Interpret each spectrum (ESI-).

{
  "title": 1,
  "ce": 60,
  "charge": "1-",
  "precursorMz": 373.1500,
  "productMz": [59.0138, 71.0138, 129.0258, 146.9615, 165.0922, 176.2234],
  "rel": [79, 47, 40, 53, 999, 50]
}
C17H25O9-; most likely C16H24O7 as [M+HCOO]-. No structure assigned. RT = 7.2 min.
Peaks:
59.0138: C2H3O2-
71.0138: C3H3O2-
165.0922: C10H13O2-
Possible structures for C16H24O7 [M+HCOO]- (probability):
Perilloside B, C=C(C)C1CC=C(C(=O)OC2OC(CO)C(O)C(O)C2O)CC1 0.13
3-Hydroxy-4-isopropylbenzyl alcohol 3-glucoside, CC(C)c1ccc(CO)cc1OC1OC(CO)C(O)C(O)C1O 0.06
CC1=C(C(=O)OC2OC(CO)C(O)C(O)C2O)C(C)(C)CC=C1 0.03
something else 0.78

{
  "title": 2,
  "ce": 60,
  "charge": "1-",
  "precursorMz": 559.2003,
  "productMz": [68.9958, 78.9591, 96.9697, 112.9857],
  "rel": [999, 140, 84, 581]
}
The ion is C23H36NaO14-. Another ion of the same compound would help confirm this. RT = 7.2 min.
Peaks:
68.9958: CH2NaO2-
112.9857: C2H2NaO4-

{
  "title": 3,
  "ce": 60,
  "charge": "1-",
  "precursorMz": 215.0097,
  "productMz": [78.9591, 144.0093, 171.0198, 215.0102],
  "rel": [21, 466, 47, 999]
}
C10H3N2O4-; most likely C10H4N2O4 as [M-H]-. No structure assigned. RT = 7.2 min.
Possible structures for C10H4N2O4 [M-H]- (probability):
pyrrolo[3,4-f]isoindole-1,3,5,7-tetrone, O=c1[nH]c(=O)c2cc3c(=O)[nH]c(=O)c3cc12 0.49
pyrrolo[3,4-e]isoindole-1,3,6,8-tetrone, O=c1[nH]c(=O)c2c1ccc1c(=O)[nH]c(=O)c12 0.11
3,5-diiminofuro[3,4-f][2]benzofuran-1,7-dione, N=c1oc(=O)c2cc3c(=O)oc(=N)c3cc12 0.04
something else 0.36

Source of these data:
Organism: Quercus ilex
MS platform: Thermo Q Exactive Orbitrap
Preparation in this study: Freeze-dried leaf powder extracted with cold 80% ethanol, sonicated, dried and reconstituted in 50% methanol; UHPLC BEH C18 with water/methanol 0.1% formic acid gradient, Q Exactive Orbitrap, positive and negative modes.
This injection: method: negative mode; material: leaf; time: day 12; treatment: combined stress (P. cinnamomi inoculation plus drought); chromatography: Reversed phase; ACQUITY UPLC BEH C18 (100 x 2.1mm,1.7um)
Title: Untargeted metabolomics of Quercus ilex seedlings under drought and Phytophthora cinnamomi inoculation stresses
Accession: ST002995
